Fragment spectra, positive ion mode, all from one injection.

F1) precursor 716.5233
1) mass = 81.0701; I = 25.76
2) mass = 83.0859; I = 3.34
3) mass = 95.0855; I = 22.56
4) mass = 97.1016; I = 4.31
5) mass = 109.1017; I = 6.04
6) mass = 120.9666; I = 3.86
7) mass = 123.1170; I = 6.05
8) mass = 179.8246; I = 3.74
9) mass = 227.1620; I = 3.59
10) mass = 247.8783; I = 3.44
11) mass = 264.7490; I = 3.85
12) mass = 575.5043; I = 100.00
[M+H]+ of PE 34:2, C39H74NO8P (rule-based lipid annotation). RT = 5.5 min.
Annotated peaks: m/z 575.5043 C37H67O4+ (C2H8NO4P lost); m/z 123.1170 C9H15+; m/z 109.1017 C8H13+; m/z 97.1016 C7H13+; m/z 95.0855 C7H11+; m/z 81.0701 C6H9+

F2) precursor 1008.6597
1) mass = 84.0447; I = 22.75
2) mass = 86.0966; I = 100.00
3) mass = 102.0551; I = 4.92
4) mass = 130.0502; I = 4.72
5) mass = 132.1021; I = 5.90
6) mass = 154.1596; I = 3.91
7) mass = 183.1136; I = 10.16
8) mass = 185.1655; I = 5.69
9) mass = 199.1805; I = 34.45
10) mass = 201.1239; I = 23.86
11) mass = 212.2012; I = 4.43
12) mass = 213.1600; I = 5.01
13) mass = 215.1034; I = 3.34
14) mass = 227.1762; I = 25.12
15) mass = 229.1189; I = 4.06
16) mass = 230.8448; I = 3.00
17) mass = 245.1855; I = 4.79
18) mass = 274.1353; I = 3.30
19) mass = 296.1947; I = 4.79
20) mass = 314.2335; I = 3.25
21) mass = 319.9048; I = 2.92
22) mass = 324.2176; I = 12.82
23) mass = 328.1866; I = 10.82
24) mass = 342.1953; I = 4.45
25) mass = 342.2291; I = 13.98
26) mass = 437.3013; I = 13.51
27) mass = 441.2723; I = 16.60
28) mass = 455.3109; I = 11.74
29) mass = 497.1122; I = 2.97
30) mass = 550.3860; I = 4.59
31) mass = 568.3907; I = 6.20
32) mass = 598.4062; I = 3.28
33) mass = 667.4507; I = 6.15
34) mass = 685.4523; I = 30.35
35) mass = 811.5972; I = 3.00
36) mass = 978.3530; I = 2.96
Putatively Surfactin A (C51H89N7O13, [M+H]+): CC(C)CCCCCCCC1CC(=O)NC(CCC(=O)O)C(=O)NC(CC(C)C)C(=O)NC(CC(C)C)C(=O)NC(C(C)C)C(=O)NC(CC(=O)O)C(=O)NC(CC(C)C)C(=O)NC(CC(C)C)C(=O)O1 A positional isomer or stereoisomer could give the same spectrum. Compound class: Peptidomimetics. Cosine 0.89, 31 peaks. RT = 5.6 min.
Annotated peaks: m/z 667.4507 C31H63N4O11+; m/z 568.3907 C25H54N5O9+; m/z 441.2723 C21H37N4O6+; m/z 437.3013 C24H41N2O5+; m/z 328.1866 C15H26N3O5+; m/z 324.2176 C18H30NO4+; m/z 245.1855 C12H25N2O3+; m/z 229.1189 C10H17N2O4+; m/z 227.1762 C12H23N2O2+; m/z 213.1600 C11H21N2O2+; m/z 212.2012 C13H26NO+; m/z 201.1239 C9H17N2O3+; m/z 199.1805 C11H23N2O+; m/z 185.1655 C10H21N2O+; m/z 183.1136 C9H15N2O2+; m/z 154.1596 C10H20N+; m/z 132.1021 C6H14NO2+; m/z 130.0502 C5H8NO3+; m/z 102.0551 C4H8NO2+; m/z 86.0966 C5H12N+; m/z 84.0447 C4H6NO+

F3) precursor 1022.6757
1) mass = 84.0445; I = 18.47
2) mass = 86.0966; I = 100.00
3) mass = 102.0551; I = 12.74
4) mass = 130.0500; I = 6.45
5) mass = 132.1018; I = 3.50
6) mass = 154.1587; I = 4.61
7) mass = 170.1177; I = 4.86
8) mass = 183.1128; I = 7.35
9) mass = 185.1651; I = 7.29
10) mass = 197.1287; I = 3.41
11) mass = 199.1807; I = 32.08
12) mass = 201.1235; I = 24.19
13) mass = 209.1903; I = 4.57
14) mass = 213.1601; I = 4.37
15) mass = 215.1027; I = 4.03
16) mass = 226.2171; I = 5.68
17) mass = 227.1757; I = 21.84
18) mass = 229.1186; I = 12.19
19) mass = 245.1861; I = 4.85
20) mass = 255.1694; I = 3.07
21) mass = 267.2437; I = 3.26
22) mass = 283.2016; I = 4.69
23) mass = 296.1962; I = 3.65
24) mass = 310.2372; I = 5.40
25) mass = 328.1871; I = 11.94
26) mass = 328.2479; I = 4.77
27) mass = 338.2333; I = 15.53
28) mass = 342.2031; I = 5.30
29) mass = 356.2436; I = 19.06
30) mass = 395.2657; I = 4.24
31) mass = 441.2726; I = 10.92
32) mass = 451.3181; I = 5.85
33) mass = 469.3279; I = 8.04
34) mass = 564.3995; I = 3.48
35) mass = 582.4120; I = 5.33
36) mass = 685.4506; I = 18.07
Neutral formula C52H91N7O13 ([M+H]+); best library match Surfactin B, SMILES CC(C)CCCCCCCCC1CC(=O)NC(CCC(=O)O)C(=O)NC(CC(C)C)C(=O)NC(CC(C)C)C(=O)NC(C(C)C)C(=O)NC(CC(=O)O)C(=O)NC(CC(C)C)C(=O)NC(CC(C)C)C(=O)O1. The spectrum does not place double bonds or branches. Compound class: Organic acids and derivatives > Peptidomimetics. RT = 5.7 min.
Annotated peaks: m/z 356.2436 C19H34NO5+; m/z 338.2333 C19H32NO4+; m/z 328.2479 C18H34NO4+; m/z 328.1871 C15H26N3O5+; m/z 310.2372 C18H32NO3+; m/z 283.2016 C15H27N2O3+; m/z 267.2437 C16H31N2O+; m/z 245.1861 C12H25N2O3+; m/z 229.1186 C10H17N2O4+; m/z 227.1757 C12H23N2O2+; m/z 226.2171 C14H28NO+; m/z 215.1027 C9H15N2O4+; m/z 213.1601 C11H21N2O2+; m/z 209.1903 C14H25O+; m/z 201.1235 C9H17N2O3+; m/z 199.1807 C11H23N2O+; m/z 197.1287 C10H17N2O2+; m/z 185.1651 C10H21N2O+; m/z 183.1128 C9H15N2O2+; m/z 170.1177 C9H16NO2+; m/z 154.1587 C10H20N+; m/z 132.1018 C6H14NO2+; m/z 130.0500 C5H8NO3+; m/z 102.0551 C4H8NO2+; m/z 86.0966 C5H12N+; m/z 84.0445 C4H6NO+

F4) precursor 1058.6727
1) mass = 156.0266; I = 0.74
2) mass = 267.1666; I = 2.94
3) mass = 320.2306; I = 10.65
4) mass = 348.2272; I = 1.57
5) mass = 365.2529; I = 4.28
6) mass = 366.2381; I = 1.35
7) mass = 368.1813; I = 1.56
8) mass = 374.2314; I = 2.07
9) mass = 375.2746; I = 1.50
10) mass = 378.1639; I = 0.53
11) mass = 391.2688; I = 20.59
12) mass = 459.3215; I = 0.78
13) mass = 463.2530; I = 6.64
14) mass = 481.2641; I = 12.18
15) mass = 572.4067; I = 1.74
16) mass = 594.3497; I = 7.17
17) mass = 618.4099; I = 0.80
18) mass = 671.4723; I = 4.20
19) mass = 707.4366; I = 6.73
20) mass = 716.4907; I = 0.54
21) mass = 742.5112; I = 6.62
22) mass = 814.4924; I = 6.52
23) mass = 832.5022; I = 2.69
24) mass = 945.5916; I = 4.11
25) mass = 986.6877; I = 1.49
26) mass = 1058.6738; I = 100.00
C53H93N7O13, [M+Na]+: Surfactin C or an isomer (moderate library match). CC(C)CCCCCCCCCC1CC(=O)NC(CCC(=O)O)C(=O)NC(CC(C)C)C(=O)NC(CC(C)C)C(=O)NC(C(C)C)C(=O)NC(CC(=O)O)C(=O)NC(CC(C)C)C(=O)NC(CC(C)C)C(=O)O1 Branching and double-bond position are not determined by this spectrum. Belongs to Organic acids and derivatives / Peptidomimetics. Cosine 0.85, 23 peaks. RT = 5.7 min.
Annotated peaks: m/z 1058.6738 C53H93N7NaO13+ (precursor); m/z 267.1666 C9H23N4O5+

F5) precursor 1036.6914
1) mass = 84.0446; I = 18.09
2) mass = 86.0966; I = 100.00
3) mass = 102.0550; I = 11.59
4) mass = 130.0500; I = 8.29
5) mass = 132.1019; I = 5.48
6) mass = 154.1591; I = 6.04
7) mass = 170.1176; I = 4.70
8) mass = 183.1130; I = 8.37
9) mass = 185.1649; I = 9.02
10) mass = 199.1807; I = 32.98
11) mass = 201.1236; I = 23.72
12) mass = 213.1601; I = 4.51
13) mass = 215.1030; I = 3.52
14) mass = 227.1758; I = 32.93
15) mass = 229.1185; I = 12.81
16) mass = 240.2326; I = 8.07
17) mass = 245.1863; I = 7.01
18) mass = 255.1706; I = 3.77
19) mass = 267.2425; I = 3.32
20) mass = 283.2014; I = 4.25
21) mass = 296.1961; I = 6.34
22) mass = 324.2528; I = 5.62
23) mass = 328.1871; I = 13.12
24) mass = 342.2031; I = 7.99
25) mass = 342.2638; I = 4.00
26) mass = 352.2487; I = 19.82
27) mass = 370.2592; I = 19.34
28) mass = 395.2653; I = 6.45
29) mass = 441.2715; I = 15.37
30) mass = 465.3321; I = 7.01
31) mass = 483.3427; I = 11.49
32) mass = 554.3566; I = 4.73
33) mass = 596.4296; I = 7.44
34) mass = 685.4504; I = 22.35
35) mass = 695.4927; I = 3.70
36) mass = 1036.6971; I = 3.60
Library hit: Surfactin C; C53H93N7O13; [M+H]+; CC(C)CCCCCCCCCC1CC(=O)NC(CCC(=O)O)C(=O)NC(CC(C)C)C(=O)NC(CC(C)C)C(=O)NC(C(C)C)C(=O)NC(CC(=O)O)C(=O)NC(CC(C)C)C(=O)NC(CC(C)C)C(=O)O1. The spectrum does not place double bonds or branches. Compound class: Organic acids and derivatives > Peptidomimetics. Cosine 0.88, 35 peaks. RT = 5.7 min.
Annotated peaks: m/z 1036.6971 C53H94N7O13+ (precursor); m/z 483.3427 C26H47N2O6+; m/z 465.3321 C26H45N2O5+; m/z 370.2592 C20H36NO5+; m/z 352.2487 C20H34NO4+; m/z 342.2638 C19H36NO4+; m/z 328.1871 C15H26N3O5+; m/z 283.2014 C15H27N2O3+; m/z 255.1706 C13H23N2O3+; m/z 245.1863 C12H25N2O3+; m/z 240.2326 C15H30NO+; m/z 229.1185 C10H17N2O4+; m/z 227.1758 C12H23N2O2+; m/z 215.1030 C9H15N2O4+; m/z 213.1601 C11H21N2O2+; m/z 201.1236 C9H17N2O3+; m/z 199.1807 C11H23N2O+; m/z 185.1649 C10H21N2O+; m/z 183.1130 C9H15N2O2+; m/z 154.1591 C10H20N+; m/z 132.1019 C6H14NO2+; m/z 130.0500 C5H8NO3+; m/z 102.0550 C4H8NO2+; m/z 86.0966 C5H12N+; m/z 84.0446 C4H6NO+

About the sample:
Organism: Bacillus subtilis
Acquired on: Q Exactive
Sample metadata: medium: LB; material: cell-free supernatant
Study: Bacilus subtilis fungus interaction II
